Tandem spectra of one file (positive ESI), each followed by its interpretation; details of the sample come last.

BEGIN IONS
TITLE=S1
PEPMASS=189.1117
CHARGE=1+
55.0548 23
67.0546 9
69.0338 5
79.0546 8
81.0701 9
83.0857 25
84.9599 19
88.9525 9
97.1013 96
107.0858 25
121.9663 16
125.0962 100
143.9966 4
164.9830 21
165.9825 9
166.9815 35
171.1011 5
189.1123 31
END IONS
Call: Likely formula C9H16O4 ([M+H]+, ion C9H17O4+). Confidence 0.99. RT 8.5 min.
Possible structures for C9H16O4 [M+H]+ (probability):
- 0.14 Azelaic acid, O=C(O)CCCCCCCC(=O)O
- 0.86 not listed
Fragment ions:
- m/z 55.0548 C4H7+
- m/z 67.0546 C5H7+
- m/z 69.0338 C4H5O+
- m/z 79.0546 C6H7+
- m/z 81.0701 C6H9+
- m/z 83.0857 C6H11+
- m/z 97.1013 C7H13+ (loss of C2H4O4)
- m/z 107.0858 C8H11+ (loss of CH6O4)
- m/z 171.1011 C9H15O3+ (loss of H2O)
- m/z 189.1123 C9H17O4+ precursor

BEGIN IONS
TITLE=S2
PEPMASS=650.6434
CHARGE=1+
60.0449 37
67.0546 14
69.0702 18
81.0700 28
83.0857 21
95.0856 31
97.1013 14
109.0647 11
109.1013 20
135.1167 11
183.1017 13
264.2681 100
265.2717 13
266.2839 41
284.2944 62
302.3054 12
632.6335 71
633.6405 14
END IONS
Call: [M+H]+ of Cer 18:1;O2/24:0, C42H83NO3 (rule-based lipid annotation). Double-bond positions are not determined. RT 6.5 min.
Fragment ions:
- m/z 60.0449 C2H6NO+
- m/z 67.0546 C5H7+
- m/z 69.0702 C5H9+
- m/z 81.0700 C6H9+
- m/z 83.0857 C6H11+
- m/z 95.0856 C7H11+
- m/z 97.1013 C7H13+
- m/z 109.0647 C7H9O+
- m/z 109.1013 C8H13+
- m/z 135.1167 C10H15+
- m/z 183.1017 C10H15O3+
- m/z 264.2681 C18H34N+
- m/z 266.2839 C18H36N+
- m/z 284.2944 C18H38NO+
- m/z 302.3054 C18H40NO2+
- m/z 632.6335 C42H82NO2+ (loss of H2O)

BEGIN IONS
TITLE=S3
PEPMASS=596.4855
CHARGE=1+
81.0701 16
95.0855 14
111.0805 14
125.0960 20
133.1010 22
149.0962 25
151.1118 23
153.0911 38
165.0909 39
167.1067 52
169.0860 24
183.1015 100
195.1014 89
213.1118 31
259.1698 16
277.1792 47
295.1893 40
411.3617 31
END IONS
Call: Likely formula C35H62O6 ([M+NH4]+, ion C35H66NO6+). Confidence 0.94. RT 6.5 min.
Fragment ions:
- m/z 81.0701 C6H9+
- m/z 95.0855 C7H11+
- m/z 111.0805 C7H11O+
- m/z 149.0962 C10H13O+
- m/z 151.1118 C10H15O+
- m/z 153.0911 C9H13O2+
- m/z 165.0909 C10H13O2+
- m/z 167.1067 C10H15O2+
- m/z 169.0860 C9H13O3+
- m/z 183.1015 C10H15O3+
- m/z 195.1014 C11H15O3+
- m/z 213.1118 C11H17O4+
- m/z 259.1698 C17H23O2+
- m/z 277.1792 C17H25O3+
- m/z 295.1893 C17H27O4+

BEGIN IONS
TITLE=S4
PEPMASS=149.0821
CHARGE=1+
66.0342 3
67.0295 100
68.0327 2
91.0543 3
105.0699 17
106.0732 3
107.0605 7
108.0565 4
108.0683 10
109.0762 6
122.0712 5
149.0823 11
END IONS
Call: The ion is C7H9N4+. Confidence 1.00. RT 6.7 min.
Fragment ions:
- m/z 67.0295 C3H3N2+ (loss of C4H6N2)
- m/z 107.0605 C6H7N2+ (loss of CH2N2)
- m/z 108.0683 C6H8N2+•
- m/z 109.0762 C6H9N2+ (loss of CN2)
- m/z 122.0712 C6H8N3+ (loss of HCN)
- m/z 149.0823 C7H9N4+ precursor

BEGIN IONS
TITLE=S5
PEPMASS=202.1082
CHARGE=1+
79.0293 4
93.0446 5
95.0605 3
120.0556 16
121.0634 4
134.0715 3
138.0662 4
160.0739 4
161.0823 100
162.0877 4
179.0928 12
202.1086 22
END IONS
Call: The ion is C10H12N5+. Confidence 0.99. RT 7.5 min.
Fragment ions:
- m/z 79.0293 C4H3N2+
- m/z 93.0446 C5H5N2+
- m/z 120.0556 C6H6N3+ (loss of C4H6N2)
- m/z 161.0823 C8H9N4+ (loss of C2H3N)
- m/z 202.1086 C10H12N5+ precursor

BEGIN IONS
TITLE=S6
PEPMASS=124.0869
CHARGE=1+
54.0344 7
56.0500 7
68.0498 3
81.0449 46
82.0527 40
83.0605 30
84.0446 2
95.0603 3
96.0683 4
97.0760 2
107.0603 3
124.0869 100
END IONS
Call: The ion is C6H10N3+. Confidence 1.00. RT 6.8 min.
Fragment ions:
- m/z 54.0344 C3H4N+ (loss of C3H6N2)
- m/z 56.0500 C3H6N+ (loss of C3H4N2)
- m/z 68.0498 C4H6N+ (loss of C2H4N2)
- m/z 81.0449 C4H5N2+ (loss of C2H5N)
- m/z 83.0605 C4H7N2+ (loss of C2H3N)
- m/z 95.0603 C5H7N2+ (loss of CH3N)
- m/z 97.0760 C5H9N2+ (loss of HCN)
- m/z 107.0603 C6H7N2+ (loss of NH3)
- m/z 124.0869 C6H10N3+ precursor

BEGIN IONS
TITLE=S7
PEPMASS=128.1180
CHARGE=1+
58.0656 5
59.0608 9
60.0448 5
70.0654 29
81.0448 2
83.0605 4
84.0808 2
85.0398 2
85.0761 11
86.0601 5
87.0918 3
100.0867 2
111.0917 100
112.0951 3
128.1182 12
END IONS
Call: The ion is C6H14N3+. Confidence 1.00. RT 7.0 min.
Possible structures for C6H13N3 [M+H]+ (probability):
- 0.10 2-(2-methyl-4,5-dihydroimidazol-1-yl)ethanamine, CC1=NCCN1CCN
- 0.90 not listed
Fragment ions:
- m/z 58.0656 C3H8N+ (loss of C3H6N2)
- m/z 59.0608 C2H7N2+ (loss of C4H7N)
- m/z 70.0654 C4H8N+ (loss of C2H6N2)
- m/z 83.0605 C4H7N2+ (loss of C2H7N)
- m/z 85.0761 C4H9N2+ (loss of C2H5N)
- m/z 111.0917 C6H11N2+ (loss of NH3)
- m/z 128.1182 C6H14N3+ precursor

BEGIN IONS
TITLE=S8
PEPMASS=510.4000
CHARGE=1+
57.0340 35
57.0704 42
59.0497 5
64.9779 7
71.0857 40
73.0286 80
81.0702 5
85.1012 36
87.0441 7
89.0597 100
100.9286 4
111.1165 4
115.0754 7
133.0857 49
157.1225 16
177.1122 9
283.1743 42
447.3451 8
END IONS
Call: Likely formula C26H52O8 ([M+NH4]+, ion C26H56NO8+). Confidence 0.91. RT 7.5 min.
Possible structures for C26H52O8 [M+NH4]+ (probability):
- 0.30 CCCCCCCCCCCCCC(=O)OCCOCCOCCOCCOCCOCCO
- 0.70 not listed
Fragment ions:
- m/z 57.0340 C3H5O+
- m/z 57.0704 C4H9+
- m/z 59.0497 C3H7O+
- m/z 71.0857 C5H11+
- m/z 73.0286 C3H5O2+
- m/z 81.0702 C6H9+
- m/z 85.1012 C6H13+
- m/z 87.0441 C4H7O2+
- m/z 89.0597 C4H9O2+
- m/z 111.1165 C8H15+
- m/z 115.0754 C6H11O2+
- m/z 157.1225 C9H17O2+
- m/z 177.1122 C8H17O4+
- m/z 283.1743 C12H27O7+

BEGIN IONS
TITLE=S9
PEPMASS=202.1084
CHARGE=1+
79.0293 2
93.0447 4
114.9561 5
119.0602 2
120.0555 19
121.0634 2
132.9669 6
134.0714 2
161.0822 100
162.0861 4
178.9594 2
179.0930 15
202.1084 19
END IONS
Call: The ion is C10H12N5+. Confidence 1.00. RT 6.4 min.
Fragment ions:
- m/z 93.0447 C5H5N2+
- m/z 120.0555 C6H6N3+ (loss of C4H6N2)
- m/z 161.0822 C8H9N4+ (loss of C2H3N)
- m/z 202.1084 C10H12N5+ precursor

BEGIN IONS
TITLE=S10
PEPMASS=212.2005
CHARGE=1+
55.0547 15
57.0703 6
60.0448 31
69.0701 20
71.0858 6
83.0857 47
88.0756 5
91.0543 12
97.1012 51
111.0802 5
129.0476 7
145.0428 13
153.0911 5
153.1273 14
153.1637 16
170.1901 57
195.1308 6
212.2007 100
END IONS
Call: The ion is C13H26NO+. Confidence 1.00. RT 7.6 min.
Fragment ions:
- m/z 55.0547 C4H7+
- m/z 57.0703 C4H9+
- m/z 60.0448 C2H6NO+
- m/z 69.0701 C5H9+
- m/z 71.0858 C5H11+
- m/z 83.0857 C6H11+
- m/z 88.0756 C4H10NO+
- m/z 91.0543 C7H7+
- m/z 97.1012 C7H13+
- m/z 111.0802 C7H11O+
- m/z 153.1273 C10H17O+ (loss of C3H9N)
- m/z 153.1637 C11H21+ (loss of C2H5NO)
- m/z 170.1901 C11H24N+ (loss of C2H2O)
- m/z 212.2007 C13H26NO+ precursor

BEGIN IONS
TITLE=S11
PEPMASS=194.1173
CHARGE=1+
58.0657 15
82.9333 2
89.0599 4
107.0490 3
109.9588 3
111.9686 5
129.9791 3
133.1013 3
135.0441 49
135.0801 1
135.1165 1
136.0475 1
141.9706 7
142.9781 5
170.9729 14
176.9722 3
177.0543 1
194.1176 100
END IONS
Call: The ion is C11H16NO2+. Confidence 0.99. RT 8.1 min.
Possible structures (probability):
- 0.06 4-[2-(methylamino)propyl]benzoic acid, CNC(C)Cc1ccc(C(=O)O)cc1 as [M+H]+
- 0.06 3,4-Methylenedioxy-N-methylamphetamine (MDMA), CNC(C)Cc1ccc2c(c1)OCO2 as [M+H]+
- 0.05 (4-carboxyphenyl)methyl-trimethylazanium, C[N+](C)(C)Cc1ccc(C(=O)O)cc1 as [M]+
- 0.83 not listed
Fragment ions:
- m/z 58.0657 C3H8N+
- m/z 107.0490 C7H7O+ (loss of C4H9NO)
- m/z 135.0441 C8H7O2+ (loss of C3H9N)
- m/z 194.1176 C11H16NO2+ precursor

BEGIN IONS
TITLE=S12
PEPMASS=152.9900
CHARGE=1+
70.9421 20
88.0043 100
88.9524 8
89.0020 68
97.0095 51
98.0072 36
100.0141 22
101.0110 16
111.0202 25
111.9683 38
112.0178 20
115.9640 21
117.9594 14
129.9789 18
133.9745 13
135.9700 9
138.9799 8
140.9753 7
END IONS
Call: Not annotated. RT 7.8 min.

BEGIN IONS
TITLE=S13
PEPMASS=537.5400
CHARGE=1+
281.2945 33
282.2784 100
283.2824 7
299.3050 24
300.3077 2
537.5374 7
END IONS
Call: Unknown. RT 7.6 min.

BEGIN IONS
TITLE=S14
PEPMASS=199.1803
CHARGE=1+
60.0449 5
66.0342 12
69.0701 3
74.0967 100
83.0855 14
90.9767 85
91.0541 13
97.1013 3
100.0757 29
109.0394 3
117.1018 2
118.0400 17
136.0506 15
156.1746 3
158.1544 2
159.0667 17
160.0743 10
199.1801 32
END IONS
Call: Likely formula C11H22N2O ([M+H]+, ion C11H23N2O+). Likely class: Organic carbonic acids and derivatives. Confidence 0.92. RT 7.5 min.
Possible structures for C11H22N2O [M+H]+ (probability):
- 0.42 3-cyclohexyl-1,1-diethylurea, CCN(CC)C(=O)NC1CCCCC1
- 0.05 3-(cyclopentylmethyl)-1,1-diethylurea, CCN(CC)C(=O)NCC1CCCC1
- 0.53 not listed
Fragment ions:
- m/z 60.0449 C2H6NO+
- m/z 66.0342 C4H4N+
- m/z 74.0967 C4H12N+
- m/z 83.0855 C6H11+
- m/z 91.0541 C7H7+
- m/z 100.0757 C5H10NO+ (loss of C6H13N)
- m/z 199.1801 C11H23N2O+ precursor

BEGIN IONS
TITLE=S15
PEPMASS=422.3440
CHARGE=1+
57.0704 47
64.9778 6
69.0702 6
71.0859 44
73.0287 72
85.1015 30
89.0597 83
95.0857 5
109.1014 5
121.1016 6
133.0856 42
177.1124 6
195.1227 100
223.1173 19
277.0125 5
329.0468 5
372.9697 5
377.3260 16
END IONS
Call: Likely formula C22H44O6 ([M+NH4]+, ion C22H48NO6+). Likely class: Carboxylic acids and derivatives. Confidence 0.93. RT 7.4 min.
Possible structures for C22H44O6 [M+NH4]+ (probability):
- 0.20 CCCCCCCCCCCCCOCCOCCOCCOCCOC=O (in silico)
- 0.80 not listed
Fragment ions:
- m/z 57.0704 C4H9+
- m/z 69.0702 C5H9+
- m/z 71.0859 C5H11+
- m/z 73.0287 C3H5O2+
- m/z 85.1015 C6H13+
- m/z 95.0857 C7H11+
- m/z 109.1014 C8H13+
- m/z 195.1227 C8H19O5+
- m/z 223.1173 C9H19O6+
- m/z 377.3260 C21H45O5+ (loss of CH3NO)

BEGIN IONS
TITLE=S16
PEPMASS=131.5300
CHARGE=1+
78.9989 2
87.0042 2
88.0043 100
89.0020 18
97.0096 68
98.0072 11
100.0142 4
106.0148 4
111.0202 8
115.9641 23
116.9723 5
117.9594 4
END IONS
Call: Unassigned. RT 7.0 min.

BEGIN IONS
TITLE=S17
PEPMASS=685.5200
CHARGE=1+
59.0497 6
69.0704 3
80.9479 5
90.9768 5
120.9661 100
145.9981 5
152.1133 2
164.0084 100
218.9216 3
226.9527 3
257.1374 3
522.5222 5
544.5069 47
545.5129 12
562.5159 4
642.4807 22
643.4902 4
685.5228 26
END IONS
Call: No confident match or formula. RT 7.7 min.

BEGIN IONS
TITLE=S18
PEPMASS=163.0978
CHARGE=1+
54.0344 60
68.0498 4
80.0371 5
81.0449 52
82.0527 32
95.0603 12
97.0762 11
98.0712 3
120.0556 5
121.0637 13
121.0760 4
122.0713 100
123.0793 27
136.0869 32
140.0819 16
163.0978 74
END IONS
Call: The ion is C8H11N4+. Confidence 1.00. RT 6.9 min.
Fragment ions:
- m/z 54.0344 C3H4N+
- m/z 81.0449 C4H5N2+ (loss of C4H6N2)
- m/z 95.0603 C5H7N2+ (loss of C3H4N2)
- m/z 97.0762 C5H9N2+ (loss of C3H2N2)
- m/z 120.0556 C6H6N3+ (loss of C2H5N)
- m/z 121.0637 C6H7N3+•
- m/z 122.0713 C6H8N3+ (loss of C2H3N)
- m/z 136.0869 C7H10N3+ (loss of HCN)
- m/z 163.0978 C8H11N4+ precursor

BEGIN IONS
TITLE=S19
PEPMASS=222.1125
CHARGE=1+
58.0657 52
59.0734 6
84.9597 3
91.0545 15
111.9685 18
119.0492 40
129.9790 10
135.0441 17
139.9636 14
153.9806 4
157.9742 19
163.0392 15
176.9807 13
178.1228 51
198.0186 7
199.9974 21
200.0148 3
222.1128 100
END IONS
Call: The ion is C12H16NO3+. Confidence 1.00. RT 8.0 min.
Possible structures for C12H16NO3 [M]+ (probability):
- 0.10 C[N+](C)(C)CC(=O)c1ccc(C(=O)O)cc1 (in silico)
- 0.10 C[N+](C)(C)C(C(=O)O)C(=O)c1ccccc1 (in silico)
- 0.80 not listed
Fragment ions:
- m/z 58.0657 C3H8N+
- m/z 91.0545 C7H7+
- m/z 119.0492 C8H7O+
- m/z 135.0441 C8H7O2+ (loss of C4H9NO)
- m/z 163.0392 C9H7O3+ (loss of C3H9N)
- m/z 178.1228 C11H16NO+ (loss of CO2)
- m/z 222.1128 C12H16NO3+ precursor

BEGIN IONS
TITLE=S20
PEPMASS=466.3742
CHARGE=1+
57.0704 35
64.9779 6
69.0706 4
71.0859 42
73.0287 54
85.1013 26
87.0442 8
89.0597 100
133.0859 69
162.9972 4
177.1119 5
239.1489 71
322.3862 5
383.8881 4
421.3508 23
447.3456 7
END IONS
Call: Likely formula C24H48O7 ([M+NH4]+, ion C24H52NO7+). Likely class: Carboxylic acids and derivatives. Confidence 0.90. RT 7.6 min.
Possible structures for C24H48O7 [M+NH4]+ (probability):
- 0.07 CCCCCCCCCCCCCC(=O)OCCOCCOCCOCCOCCO
- 0.07 CCCCCCCCCCCCCOCCOCCOCCOCCOCCOC=O (in silico)
- 0.04 CCCCCCCCCCCCOCCOCCOCCOCCOCCOC(C)=O
- 0.82 not listed
Fragment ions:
- m/z 57.0704 C4H9+
- m/z 71.0859 C5H11+
- m/z 73.0287 C3H5O2+
- m/z 85.1013 C6H13+
- m/z 87.0442 C4H7O2+
- m/z 239.1489 C10H23O6+
- m/z 421.3508 C23H49O6+ (loss of CH3NO)

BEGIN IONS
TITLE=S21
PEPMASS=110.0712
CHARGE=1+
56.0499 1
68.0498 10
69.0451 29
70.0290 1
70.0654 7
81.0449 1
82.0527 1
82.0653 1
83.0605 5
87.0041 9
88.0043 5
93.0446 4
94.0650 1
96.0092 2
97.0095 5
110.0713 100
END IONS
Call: The ion is C5H8N3+. Confidence 1.00. RT 7.6 min.
Fragment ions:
- m/z 68.0498 C4H6N+ (loss of CH2N2)
- m/z 69.0451 C3H5N2+ (loss of C2H3N)
- m/z 70.0654 C4H8N+ (loss of CN2)
- m/z 83.0605 C4H7N2+ (loss of HCN)
- m/z 93.0446 C5H5N2+ (loss of NH3)
- m/z 110.0713 C5H8N3+ precursor

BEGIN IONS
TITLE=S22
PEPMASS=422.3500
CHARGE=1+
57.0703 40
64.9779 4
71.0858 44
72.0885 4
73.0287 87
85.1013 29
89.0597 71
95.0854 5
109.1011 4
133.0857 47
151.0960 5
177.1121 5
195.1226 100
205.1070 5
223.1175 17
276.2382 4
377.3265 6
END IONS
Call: Likely formula C22H44O6 ([M+NH4]+, ion C22H48NO6+). Likely class: Carboxylic acids and derivatives. Confidence 0.94. RT 7.2 min.
Possible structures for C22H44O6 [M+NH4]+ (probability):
- 0.20 CCCCCCCCCCCCCOCCOCCOCCOCCOC=O (in silico)
- 0.80 not listed
Fragment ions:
- m/z 57.0703 C4H9+
- m/z 71.0858 C5H11+
- m/z 73.0287 C3H5O2+
- m/z 85.1013 C6H13+
- m/z 95.0854 C7H11+
- m/z 151.0960 C6H15O4+
- m/z 195.1226 C8H19O5+
- m/z 205.1070 C9H17O5+
- m/z 223.1175 C9H19O6+
- m/z 377.3265 C21H45O5+ (loss of CH3NO)

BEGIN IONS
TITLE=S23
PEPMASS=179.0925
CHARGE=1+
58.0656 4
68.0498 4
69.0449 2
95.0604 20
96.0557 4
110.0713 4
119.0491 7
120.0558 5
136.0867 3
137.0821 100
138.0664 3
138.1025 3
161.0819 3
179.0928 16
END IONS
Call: The ion is C8H11N4O+. Confidence 0.99. RT 6.6 min.
Fragment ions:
- m/z 58.0656 C3H8N+
- m/z 68.0498 C4H6N+
- m/z 95.0604 C5H7N2+ (loss of C3H4N2O)
- m/z 110.0713 C5H8N3+ (loss of C3H3NO)
- m/z 120.0558 C6H6N3+ (loss of C2H5NO)
- m/z 137.0821 C6H9N4+ (loss of C2H2O)
- m/z 179.0928 C8H11N4O+ precursor

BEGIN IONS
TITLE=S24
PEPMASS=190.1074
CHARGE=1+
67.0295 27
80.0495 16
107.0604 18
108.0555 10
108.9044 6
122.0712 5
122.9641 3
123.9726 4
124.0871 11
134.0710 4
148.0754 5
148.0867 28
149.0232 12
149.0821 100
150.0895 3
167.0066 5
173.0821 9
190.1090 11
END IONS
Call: The ion is C9H12N5+. Confidence 1.00. RT 6.5 min.
Fragment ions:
- m/z 67.0295 C3H3N2+
- m/z 80.0495 C5H6N+
- m/z 107.0604 C6H7N2+ (loss of C3H5N3)
- m/z 108.0555 C5H6N3+ (loss of C4H6N2)
- m/z 122.0712 C6H8N3+ (loss of C3H4N2)
- m/z 124.0871 C6H10N3+ (loss of C3H2N2)
- m/z 148.0867 C8H10N3+ (loss of CH2N2)
- m/z 149.0821 C7H9N4+ (loss of C2H3N)
- m/z 173.0821 C9H9N4+ (loss of NH3)
- m/z 190.1090 C9H12N5+ precursor

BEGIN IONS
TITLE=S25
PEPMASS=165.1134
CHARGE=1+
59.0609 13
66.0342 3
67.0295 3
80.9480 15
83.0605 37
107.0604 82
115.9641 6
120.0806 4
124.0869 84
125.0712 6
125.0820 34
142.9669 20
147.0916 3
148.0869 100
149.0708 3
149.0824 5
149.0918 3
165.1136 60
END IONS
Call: The ion is C8H13N4+. Confidence 1.00. RT 7.7 min.
Fragment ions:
- m/z 59.0609 C2H7N2+
- m/z 83.0605 C4H7N2+ (loss of C4H6N2)
- m/z 107.0604 C6H7N2+ (loss of C2H6N2)
- m/z 124.0869 C6H10N3+ (loss of C2H3N)
- m/z 125.0820 C5H9N4+ (loss of C3H4)
- m/z 148.0869 C8H10N3+ (loss of NH3)
- m/z 149.0824 C7H9N4+ (loss of CH4)
- m/z 165.1136 C8H13N4+ precursor

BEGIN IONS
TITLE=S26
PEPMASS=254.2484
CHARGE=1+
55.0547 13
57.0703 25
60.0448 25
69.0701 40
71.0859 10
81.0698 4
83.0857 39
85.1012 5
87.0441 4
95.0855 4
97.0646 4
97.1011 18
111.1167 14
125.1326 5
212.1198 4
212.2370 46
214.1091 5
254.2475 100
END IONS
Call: The ion is C16H32NO+. Confidence 1.00. RT 7.6 min.
Possible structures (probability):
- 0.12 N-[(Z)-tetradec-9-enyl]acetamide, CCCCC=CCCCCCCCCNC(C)=O as [M+H]+
- 0.07 N-(3-hydroxytetradecan-2-yl)acetamide, CCCCCCCCCCCC(O)C(C)NC(C)=O as [M+H-H2O]+
- 0.81 not listed
Fragment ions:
- m/z 55.0547 C4H7+
- m/z 57.0703 C4H9+
- m/z 60.0448 C2H6NO+
- m/z 69.0701 C5H9+
- m/z 71.0859 C5H11+
- m/z 81.0698 C6H9+
- m/z 83.0857 C6H11+
- m/z 85.1012 C6H13+
- m/z 95.0855 C7H11+
- m/z 97.0646 C6H9O+
- m/z 97.1011 C7H13+
- m/z 111.1167 C8H15+
- m/z 125.1326 C9H17+
- m/z 212.2370 C14H30N+ (loss of C2H2O)
- m/z 254.2475 C16H32NO+ precursor

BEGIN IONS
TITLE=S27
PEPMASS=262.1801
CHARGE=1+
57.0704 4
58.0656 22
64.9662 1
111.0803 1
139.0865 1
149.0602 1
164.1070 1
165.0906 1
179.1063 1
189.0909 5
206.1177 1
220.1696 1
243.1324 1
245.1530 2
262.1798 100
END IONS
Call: The ion is C16H24NO2+. Confidence 1.00. RT 7.4 min.
Fragment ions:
- m/z 57.0704 C4H9+
- m/z 58.0656 C3H8N+
- m/z 189.0909 C12H13O2+ (loss of C4H11N)
- m/z 245.1530 C16H21O2+ (loss of NH3)
- m/z 262.1798 C16H24NO2+ precursor

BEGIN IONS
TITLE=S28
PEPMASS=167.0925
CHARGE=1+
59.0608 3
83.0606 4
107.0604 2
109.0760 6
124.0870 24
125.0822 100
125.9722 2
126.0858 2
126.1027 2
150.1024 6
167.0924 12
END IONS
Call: Likely formula C7H10N4O ([M+H]+, ion C7H11N4O+). Likely class: Organonitrogen compounds. Confidence 0.95. RT 6.4 min.
Possible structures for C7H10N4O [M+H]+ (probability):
- 0.06 CC(=O)Nc1nc(C)nc(C)n1 (in silico)
- 0.05 CC(=O)Nc1nnc(C)c(C)n1 (in silico)
- 0.04 N-[6-(methylamino)pyrimidin-4-yl]acetamide, CNc1cc(NC(C)=O)ncn1
- 0.85 not listed
Fragment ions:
- m/z 109.0760 C6H9N2+ (loss of CH2N2O)
- m/z 124.0870 C6H10N3+ (loss of HNCO)
- m/z 125.0822 C5H9N4+ (loss of C2H2O)
- m/z 167.0924 C7H11N4O+ precursor

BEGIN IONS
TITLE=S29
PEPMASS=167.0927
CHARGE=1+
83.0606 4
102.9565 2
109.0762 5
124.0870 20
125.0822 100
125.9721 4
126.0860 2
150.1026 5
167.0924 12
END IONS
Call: Likely formula C7H10N4O ([M+H]+, ion C7H11N4O+). Likely class: Organonitrogen compounds. Confidence 0.95. RT 6.8 min.
Possible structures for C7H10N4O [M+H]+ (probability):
- 0.06 CC(=O)Nc1nc(C)nc(C)n1 (in silico)
- 0.05 CC(=O)Nc1nnc(C)c(C)n1 (in silico)
- 0.04 N-[6-(methylamino)pyrimidin-4-yl]acetamide, CNc1cc(NC(C)=O)ncn1
- 0.85 not listed
Fragment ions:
- m/z 109.0762 C6H9N2+ (loss of CH2N2O)
- m/z 124.0870 C6H10N3+ (loss of HNCO)
- m/z 125.0822 C5H9N4+ (loss of C2H2O)
- m/z 167.0924 C7H11N4O+ precursor

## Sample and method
Organism: Homo sapiens
MS platform: Q Exactive
Preparation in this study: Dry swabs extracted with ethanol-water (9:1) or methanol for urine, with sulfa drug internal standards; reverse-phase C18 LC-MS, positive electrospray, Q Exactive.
Run details: method: C18 positive ESI, Q Exactive; clinical group: healthy; material: anal region; extract: ethanol-water (9:1)
Data set: Amerindians UrbanizationGradient
